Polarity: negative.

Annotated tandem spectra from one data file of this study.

{"id": 1, "parent_mz": 541.1924, "charge": "1-", "energy": 27.5, "mass": [541.193, 523.182, 481.227, 379.161, 361.150, 349.150, 341.089, 281.067, 251.057, 221.045, 179.035, 161.024, 135.045, 133.029, 119.035, 113.024, 101.024, 95.087, 89.024, 88.988, 71.014, 59.014], "intensity": [8960, 960, 830, 7148, 1230, 790, 650, 990, 620, 740, 3159, 10000, 3560, 2791, 1100, 1070, 2130, 500, 2930, 560, 2430, 5269], "ann": ["C25H33O13- (precursor)", "C25H31O12- (H2O lost)", "", "C16H27O10-", "C16H25O9-", "C15H25O9-", "C15H17O9-", "C13H13O7-", "C12H11O6-", "", "C9H7O4-", "C9H5O3-", "C8H7O2-", "C8H5O2-", "C4H7O4-", "C5H5O3-", "C4H5O3-", "C7H11-", "C3H5O3-", "C2HO4-", "C3H3O2-", "C2H3O2-"]}
ID: The ion is C25H33O13-. Estimated probability 1.00.

{"id": 2, "parent_mz": 541.2135, "charge": "1-", "energy": 27.5, "mass": [541.214, 503.141, 379.161, 283.098, 247.118, 179.056, 161.046, 161.025, 143.035, 131.035, 119.035, 113.025, 101.024, 99.009, 96.960, 89.024, 87.009, 85.030, 83.014, 73.030, 71.014, 59.014], "intensity": [10000, 470, 2649, 390, 760, 1660, 1479, 470, 750, 380, 2610, 2419, 3511, 480, 810, 5449, 420, 1390, 350, 930, 5552, 9121], "ann": ["C22H37O15- (precursor)", "", "", "", "", "", "C6H9O5-", "", "C6H7O4-", "C5H7O4-", "C4H7O4-", "C5H5O3-", "C4H5O3-", "C4H3O3-", "", "C3H5O3-", "C3H3O3-", "C4H5O2-", "C4H3O2-", "C3H5O2-", "C3H3O2-", "C2H3O2-"]}
ID: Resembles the [M+HCOO]- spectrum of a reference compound (CC12CCC(C(OC3OC(COC4OCC(O)(CO)C4O)C(O)C(O)C3O)C1)C(C)(C)O2, m/z 509.2240); the precursor differs by +O2. So [M+HCOO]- of C21H36O13. Most simply two more oxygens, position undetermined. Treat the relationship as a lead only.

{"id": 3, "parent_mz": 541.2290, "charge": "1-", "energy": 27.5, "mass": [357.119, 183.103, 177.056, 139.113, 133.066, 125.025, 101.024, 89.024, 81.035, 71.014, 69.035, 59.014, 57.035], "intensity": [470, 10000, 310, 2371, 460, 810, 310, 590, 340, 430, 1600, 970, 460], "ann": ["C16H21O9-", "C10H15O3-", "", "C9H15O-", "C9H9O-", "C6H5O3-", "", "C3H5O3-", "", "C3H3O2-", "C4H5O-", "C2H3O2-", "C3H5O-"]}
ID: Likely formula C26H38O12 ([M-H]-, ion C26H37O12-). Estimated probability 0.97.

{"id": 4, "parent_mz": 541.2500, "charge": "1-", "energy": 27.5, "mass": [505.155, 481.229, 459.149, 349.186, 161.045, 161.024, 149.046, 135.045, 131.035, 119.035, 113.025, 101.024, 99.009, 97.029, 96.960, 89.024, 85.029, 82.954, 73.029, 71.014, 61.988, 59.014], "intensity": [1350, 10000, 810, 1200, 910, 750, 2759, 1090, 1070, 1250, 2030, 4480, 1210, 810, 1070, 7349, 1460, 1090, 1689, 5879, 920, 7471], "ann": ["", "C21H37O12- (C2H4O2 lost)", "", "", "C6H9O5-", "C9H5O3-", "C5H9O5-", "C8H7O2-", "C5H7O4-", "C4H7O4-", "C5H5O3-", "C4H5O3-", "C4H3O3-", "C5H5O2-", "", "C3H5O3-", "C4H5O2-", "", "C3H5O2-", "C3H3O2-", "", "C2H3O2-"]}
ID: Likely formula C21H38O12 ([M+CH3COO]-, ion C23H41O14-). Estimated probability 0.93.

{"id": 5, "parent_mz": 543.0991, "charge": "1-", "energy": 27.5, "mass": [352.075, 351.072, 307.082, 215.056, 191.056, 179.035, 177.019, 173.046, 158.082, 150.032, 135.045, 133.030, 111.045, 109.029, 107.050, 105.035, 93.035, 87.009, 85.029, 71.014, 67.019, 59.014], "intensity": [410, 10000, 560, 4131, 4290, 960, 2260, 3000, 380, 350, 2360, 7588, 600, 1010, 440, 1080, 4480, 1120, 500, 470, 810, 340], "ann": ["", "C16H15O9-", "", "C9H11O6-", "C7H11O6-", "C9H7O4-", "C9H5O4-", "C7H9O5-", "", "", "C8H7O2-", "C8H5O2-", "C6H7O2-", "C6H5O2-", "C7H7O-", "C7H5O-", "C6H5O-", "C3H3O3-", "C4H5O2-", "C3H3O2-", "C4H3O-", ""]}
ID: Tentative composition C22H23O16-. Estimated probability 0.60.

{"id": 6, "parent_mz": 543.2080, "charge": "1-", "energy": 27.5, "mass": [543.209, 429.140, 153.056, 131.071, 101.024, 93.035, 89.024, 85.066, 71.014, 69.035, 59.014], "intensity": [1890, 1960, 910, 10000, 600, 320, 440, 2490, 480, 1060, 820], "ann": ["C25H35O13- (precursor)", "C19H25O11-", "C8H9O3-", "C6H11O3-", "C4H5O3-", "", "C3H5O3-", "C5H9O-", "C3H3O2-", "C4H5O-", "C2H3O2-"]}
ID: Tentative composition C25H35O13-. Estimated probability 0.67.

{"id": 7, "parent_mz": 543.2083, "charge": "1-", "energy": 27.5, "mass": [543.209, 429.140, 153.056, 131.071, 101.024, 89.024, 85.066, 69.035, 59.014], "intensity": [1479, 1230, 610, 10000, 510, 320, 2271, 670, 570], "ann": ["C25H35O13- (precursor)", "C19H25O11-", "C8H9O3-", "C6H11O3-", "C4H5O3-", "", "C5H9O-", "C4H5O-", "C2H3O2-"]}
ID: Tentative composition C25H35O13-. Estimated probability 0.67.

{"id": 8, "parent_mz": 544.2404, "charge": "1-", "energy": 27.5, "mass": [311.098, 251.078, 221.067, 191.056, 161.045, 161.024, 149.046, 143.035, 131.035, 119.035, 117.929, 116.929, 113.025, 101.024, 99.009, 96.960, 89.024, 85.030, 73.030, 71.014, 61.988, 59.014], "intensity": [500, 620, 710, 2610, 430, 310, 9111, 380, 2159, 650, 350, 560, 890, 4390, 2209, 4741, 10000, 710, 1890, 4529, 700, 8140], "ann": ["C11H19O10-", "C9H15O8-", "C8H13O7-", "C7H11O6-", "C6H9O5-", "", "C5H9O5-", "", "C5H7O4-", "C4H7O4-", "", "", "C5H5O3-", "C4H5O3-", "C4H3O3-", "", "C3H5O3-", "C4H5O2-", "C3H5O2-", "C3H3O2-", "", "C2H3O2-"]}
ID: Tentative composition C25H38NO12-. Estimated probability 0.63.

{"id": 9, "parent_mz": 545.1155, "charge": "1-", "energy": 27.5, "mass": [353.087, 191.056, 85.030], "intensity": [1630, 10000, 590], "ann": ["", "C7H11O6-", "C4H5O2-"]}
ID: Likely formula C22H26O16 ([M-H]-, ion C22H25O16-). Estimated probability 0.92.

{"id": 10, "parent_mz": 545.1664, "charge": "1-", "energy": 27.5, "mass": [545.167, 448.101, 447.093, 384.117, 383.114, 286.048, 285.040, 284.033, 231.102, 203.108, 175.004, 174.069, 164.011, 151.004, 148.053, 125.025, 107.014, 96.960, 83.014, 71.014, 65.003, 59.014], "intensity": [1110, 420, 1340, 470, 10000, 440, 2561, 750, 4260, 6211, 790, 660, 350, 6709, 1440, 390, 1190, 510, 340, 340, 820, 400], "ann": ["C27H29O12- (precursor)", "", "C21H19O11- (C6H10O lost)", "", "C21H19O7-", "", "C15H9O6-", "", "C14H15O3-", "C13H15O2-", "", "", "", "", "C9H8O2-•", "", "", "", "", "", "C4HO-", "C2H3O2-"]}
ID: Likely formula C27H30O12 ([M-H]-, ion C27H29O12-). Likely class: Flavonoids. Estimated probability 0.99.

{"id": 11, "parent_mz": 545.1665, "charge": "1-", "energy": 27.5, "mass": [448.101, 383.114, 286.048, 285.040, 258.053, 257.045, 242.058, 241.051, 215.035, 201.019, 199.040, 196.001, 191.056, 174.032, 164.012, 151.004, 136.017, 135.045, 134.037, 108.022, 107.014, 65.003], "intensity": [3811, 8271, 10000, 6401, 610, 550, 650, 960, 810, 1310, 1760, 880, 760, 1331, 5532, 4309, 1890, 1591, 1630, 1060, 1429, 670], "ann": ["C21H20O11-•", "C21H19O7-", "C15H10O6-•", "C15H9O6-", "", "C14H9O5-", "", "C14H9O4-", "C12H7O4-", "", "C12H7O3-", "", "C7H11O6-", "C10H6O3-•", "", "", "C7H4O3-•", "C8H7O2-", "C8H6O2-•", "C6H4O2-•", "", "C4HO-"]}
ID: Likely formula C27H30O12 ([M-H]-, ion C27H29O12-). Likely class: Flavonoids. Estimated probability 0.99.

{"id": 12, "parent_mz": 545.2026, "charge": "1-", "energy": 27.5, "mass": [545.202, 476.167, 475.161, 443.170, 286.048, 215.071, 191.056, 179.035, 151.040, 151.004, 133.066, 121.030, 107.050, 101.024, 96.960, 93.034, 91.019, 85.030, 71.014, 69.035, 68.998, 59.014], "intensity": [1420, 550, 10000, 510, 450, 1560, 2639, 1880, 730, 550, 8110, 2390, 1310, 4109, 1060, 1610, 460, 700, 500, 580, 2590, 760], "ann": ["C28H33O11- (precursor)", "", "C24H27O10- (C4H6O lost)", "", "", "C13H11O3-", "C7H11O6-", "C9H7O4-", "C8H7O3-", "", "C9H9O-", "C7H5O2-", "C7H7O-", "C4H5O3-", "", "C6H5O-", "", "C4H5O2-", "C3H3O2-", "C4H5O-", "C3HO2-", "C2H3O2-"]}
ID: Likely formula C28H34O11 ([M-H]-, ion C28H33O11-). Estimated probability 0.83.

{"id": 13, "parent_mz": 545.2027, "charge": "1-", "energy": 27.5, "mass": [545.202, 475.161, 443.173, 215.071, 191.056, 179.035, 173.046, 151.040, 133.066, 121.030, 107.050, 101.024, 96.960, 93.035, 91.019, 87.009, 85.029, 71.014, 69.035, 68.998, 61.988, 59.014], "intensity": [1470, 10000, 450, 2649, 3950, 1331, 490, 580, 6689, 1960, 1300, 3140, 880, 1801, 470, 370, 690, 690, 410, 2159, 370, 380], "ann": ["C28H33O11- (precursor)", "C24H27O10- (C4H6O lost)", "C24H27O8-", "C13H11O3-", "C7H11O6-", "C9H7O4-", "C7H9O5-", "C8H7O3-", "C9H9O-", "C7H5O2-", "C7H7O-", "C4H5O3-", "", "C6H5O-", "", "", "C4H5O2-", "C3H3O2-", "C4H5O-", "C3HO2-", "", ""]}
ID: Likely formula C28H34O11 ([M-H]-, ion C28H33O11-). Estimated probability 0.83.

{"id": 14, "parent_mz": 546.1829, "charge": "1-", "energy": 27.5, "mass": [503.177, 205.072, 195.066, 191.056, 163.061, 151.076, 143.035, 131.035, 125.024, 119.035, 103.040, 101.024, 89.024, 87.009, 85.030, 81.035, 73.029, 71.014, 69.035, 61.988, 59.014], "intensity": [5552, 390, 2200, 390, 2600, 1010, 320, 390, 10000, 400, 710, 1720, 870, 440, 390, 4919, 1180, 790, 670, 460, 2930], "ann": ["C22H31O13- (HNCO lost)", "", "C10H11O4-", "", "C6H11O5-", "C9H11O2-", "", "", "C6H5O3-", "C4H7O4-", "C4H7O3-", "C4H5O3-", "C3H5O3-", "C3H3O3-", "", "C5H5O-", "C3H5O2-", "C3H3O2-", "C4H5O-", "", "C2H3O2-"]}
ID: Tentative composition C23H32NO14-. Estimated probability 0.78.

{"id": 15, "parent_mz": 546.2561, "charge": "1-", "energy": 27.5, "mass": [504.253, 503.250, 371.208, 161.046, 149.046, 131.035, 113.025, 111.009, 101.024, 99.009, 96.960, 89.024, 85.030, 83.014, 73.029, 71.014, 59.014], "intensity": [560, 10000, 1160, 440, 790, 1080, 1090, 340, 2520, 410, 480, 2400, 990, 600, 960, 3191, 3320], "ann": ["", "C24H39O11- (HNCO lost)", "C19H31O7-", "C6H9O5-", "C5H9O5-", "C5H7O4-", "C5H5O3-", "", "C4H5O3-", "C4H3O3-", "", "C3H5O3-", "C4H5O2-", "C4H3O2-", "C3H5O2-", "C3H3O2-", "C2H3O2-"]}
ID: Tentative composition C25H40NO12-. Estimated probability 0.78.

{"id": 16, "parent_mz": 547.1662, "charge": "1-", "energy": 27.5, "mass": [547.166, 385.114, 191.056, 179.035, 161.024, 135.045, 133.030, 101.024, 97.030, 93.034, 89.024, 85.030, 71.014, 59.014], "intensity": [7310, 3821, 2859, 650, 10000, 1000, 2671, 630, 500, 440, 640, 510, 740, 1130], "ann": ["C23H31O15- (precursor)", "C17H21O10-", "C7H11O6-", "C9H7O4-", "C9H5O3-", "C8H7O2-", "C8H5O2-", "C4H5O3-", "C5H5O2-", "C6H5O-", "C3H5O3-", "C4H5O2-", "C3H3O2-", "C2H3O2-"]}
ID: Likely formula C23H32O15 ([M-H]-, ion C23H31O15-). Estimated probability 0.98.

{"id": 17, "parent_mz": 547.1667, "charge": "1-", "energy": 27.5, "mass": [547.167, 385.115, 193.050, 191.056, 173.046, 161.025, 149.061, 141.020, 133.030, 123.045, 119.035, 113.025, 111.009, 101.024, 97.030, 93.035, 89.024, 88.988, 85.030, 71.014, 69.035, 59.014], "intensity": [10000, 580, 520, 6499, 3430, 1281, 630, 500, 440, 450, 490, 660, 520, 860, 2080, 1930, 1370, 830, 900, 1190, 1650, 2571], "ann": ["C23H31O15- (precursor)", "C17H21O10-", "C10H9O4-", "C7H11O6-", "C7H9O5-", "C9H5O3-", "C9H9O2-", "C6H5O4-", "C8H5O2-", "C7H7O2-", "C4H7O4-", "C5H5O3-", "C5H3O3-", "C4H5O3-", "C5H5O2-", "C6H5O-", "C3H5O3-", "C2HO4-", "C4H5O2-", "C3H3O2-", "C4H5O-", "C2H3O2-"]}
ID: The ion is C23H31O15-. Estimated probability 0.99.

{"id": 18, "parent_mz": 547.2036, "charge": "1-", "energy": 27.5, "mass": [323.099, 263.077, 221.067, 191.056, 179.056, 173.045, 163.077, 161.046, 149.046, 148.053, 143.035, 131.035, 125.025, 119.035, 113.024, 101.025, 99.009, 89.024, 85.029, 73.030, 71.014, 59.014], "intensity": [4351, 680, 1730, 760, 1880, 1949, 760, 1000, 2981, 2581, 960, 1150, 2130, 2959, 2260, 4409, 1050, 8052, 1240, 1260, 6328, 10000], "ann": ["C12H19O10-", "", "C8H13O7-", "C7H11O6-", "C6H11O6-", "C7H9O5-", "C10H11O2-", "C6H9O5-", "C5H9O5-", "C9H8O2-•", "C6H7O4-", "C5H7O4-", "C6H5O3-", "C4H7O4-", "C5H5O3-", "C4H5O3-", "C4H3O3-", "C3H5O3-", "C4H5O2-", "C3H5O2-", "C3H3O2-", "C2H3O2-"]}
ID: Likely formula C22H32O12 ([M+CH3COO]-, ion C24H35O14-). Estimated probability 0.94.
Ranked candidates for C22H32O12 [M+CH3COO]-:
- 0.49 Eugenol gentiobioside, C=CCc1ccc(OC2OC(COC3OC(CO)C(O)C(O)C3O)C(O)C(O)C2O)c(OC)c1
- 0.51 something else

{"id": 19, "parent_mz": 547.2185, "charge": "1-", "energy": 27.5, "mass": [288.059, 287.056, 161.024, 151.004, 135.045, 125.024, 109.030, 107.014, 83.014, 65.003], "intensity": [390, 9839, 310, 10000, 8828, 430, 350, 1770, 480, 940], "ann": ["", "C15H11O6-", "", "", "C8H7O2-", "C6H5O3-", "", "", "C4H3O2-", "C4HO-"]}
ID: Tentative composition C28H35O11-. Estimated probability 0.83.

{"id": 20, "parent_mz": 547.2185, "charge": "1-", "energy": 27.5, "mass": [547.217, 281.066, 179.035, 161.024, 149.046, 135.045, 133.030, 101.024, 89.024, 82.954, 71.014, 59.014], "intensity": [7168, 350, 910, 10000, 440, 1281, 3169, 520, 810, 2500, 640, 1010], "ann": ["C28H35O11- (precursor)", "", "C9H7O4-", "C9H5O3-", "C5H9O5-", "C8H7O2-", "C8H5O2-", "C4H5O3-", "C3H5O3-", "", "C3H3O2-", "C2H3O2-"]}
ID: Likely formula C28H36O11 ([M-H]-, ion C28H35O11-). Estimated probability 0.97.
Ranked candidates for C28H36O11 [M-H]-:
- 0.30 CC(=O)C=CC1=C(C)C(O)C(OC2OC(COC(=O)C=Cc3ccc(O)c(O)c3)C(O)C(O)C2O)CC1(C)C
- 0.29 CC1=CC(=O)CC(C)(C)C1(O)C=CC(C)OC1OC(COC(=O)C=Cc2ccc(O)c(O)c2)C(O)C(O)C1O
- 0.41 something else

{"id": 21, "parent_mz": 547.2763, "charge": "1-", "energy": 27.5, "mass": [488.260, 487.255, 355.212, 161.045, 149.046, 131.035, 125.025, 121.030, 113.025, 111.009, 101.024, 99.009, 89.024, 85.030, 83.014, 73.029, 71.014, 61.988, 59.014], "intensity": [320, 10000, 1410, 350, 440, 850, 320, 320, 1020, 360, 2271, 340, 2010, 1070, 490, 910, 3250, 750, 4309], "ann": ["", "C24H39O10- (C2H4O2 lost)", "", "C6H9O5-", "C5H9O5-", "C5H7O4-", "", "", "C5H5O3-", "", "C4H5O3-", "C4H3O3-", "C3H5O3-", "C4H5O2-", "", "C3H5O2-", "C3H3O2-", "", "C2H3O2-"]}
ID: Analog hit: a known compound | CC1(C)C2CC=C(COC3OC(COC4OCC(O)(CO)C4O)C(O)C(O)C3O)C1C2 | [M+CH3COO]- | delta +42.0470 | +C3H6. Likely C24H40O10, observed as [M+CH3COO]-. The formula is firmer than the structure.

{"id": 22, "parent_mz": 548.1770, "charge": "1-", "energy": 27.5, "mass": [548.177, 386.125, 316.083, 298.072, 254.082, 236.072, 226.051, 202.051, 161.024, 158.061, 155.035, 144.045, 135.045, 133.030, 101.024, 97.029, 89.024, 72.993, 71.014, 69.035, 68.998, 59.014], "intensity": [10000, 490, 3760, 470, 1780, 740, 580, 870, 2030, 1510, 460, 600, 460, 690, 650, 1090, 1130, 3660, 980, 530, 500, 1870], "ann": ["C26H30NO12- (precursor)", "C20H20NO7-", "C16H14NO6-", "", "C15H12NO3-", "C15H10NO2-", "C13H8NO3-", "C11H8NO3-", "C9H5O3-", "C10H8NO-", "C7H7O4-", "C9H6NO-", "C8H7O2-", "C8H5O2-", "C4H5O3-", "C5H5O2-", "C3H5O3-", "C2HO3-", "C3H3O2-", "C4H5O-", "C3HO2-", "C2H3O2-"]}
ID: Likely formula C26H31NO12 ([M-H]-, ion C26H30NO12-). Estimated probability 0.98.

{"id": 23, "parent_mz": 548.2713, "charge": "1-", "energy": 27.5, "mass": [506.270, 505.266, 373.223, 161.046, 149.046, 131.035, 116.929, 113.025, 101.024, 89.024, 85.030, 83.014, 73.029, 71.014, 59.014], "intensity": [340, 10000, 1120, 550, 500, 810, 320, 870, 2170, 1810, 980, 380, 810, 2920, 2749], "ann": ["", "C24H41O11- (HNCO lost)", "", "C6H9O5-", "C5H9O5-", "C5H7O4-", "", "C5H5O3-", "C4H5O3-", "C3H5O3-", "C4H5O2-", "", "C3H5O2-", "C3H3O2-", "C2H3O2-"]}
ID: Tentative composition C25H42NO12-. Estimated probability 0.78.

{"id": 24, "parent_mz": 549.1820, "charge": "1-", "energy": 27.5, "mass": [489.160, 387.146, 195.066, 191.056, 179.056, 161.025, 155.035, 151.076, 149.045, 131.035, 125.024, 123.045, 119.035, 113.024, 101.024, 89.024, 85.029, 81.035, 73.029, 71.014, 69.035, 59.014], "intensity": [2749, 1050, 2340, 1639, 840, 700, 1240, 780, 2649, 970, 10000, 960, 1180, 1750, 3740, 5459, 1140, 5308, 950, 3940, 840, 7202], "ann": ["", "C21H23O7-", "C10H11O4-", "C7H11O6-", "C6H11O6-", "C9H5O3-", "C7H7O4-", "C9H11O2-", "C5H9O5-", "C5H7O4-", "C6H5O3-", "C7H7O2-", "C4H7O4-", "C5H5O3-", "C4H5O3-", "C3H5O3-", "C4H5O2-", "C5H5O-", "C3H5O2-", "C3H3O2-", "C4H5O-", "C2H3O2-"]}
ID: The ion is C23H33O15-. Estimated probability 0.98.

{"id": 25, "parent_mz": 549.1977, "charge": "1-", "energy": 27.5, "mass": [507.279, 388.148, 387.145, 372.121, 357.098, 181.051, 166.027, 151.040, 151.004, 137.025, 136.017, 121.029, 101.024, 89.024, 71.014, 59.014], "intensity": [390, 330, 10000, 640, 850, 4160, 3611, 4041, 1260, 420, 2700, 350, 370, 410, 450, 620], "ann": ["", "", "C21H23O7-", "", "", "C9H9O4-", "C8H6O4-•", "C8H7O3-", "", "C7H5O3-", "C7H4O3-•", "C7H5O2-", "C4H5O3-", "C3H5O3-", "C3H3O2-", "C2H3O2-"]}
ID: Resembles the [M-H]- spectrum of Symplocosin (COc1cc(C2OCC3C(c4ccc(OC5OC(CO)C(O)C(O)C5O)c(OC)c4)OCC23)ccc1O, m/z 519.1872); the precursor differs by +CH2O. Likely C27H34O12, observed as [M-H]-. The link is tentative.
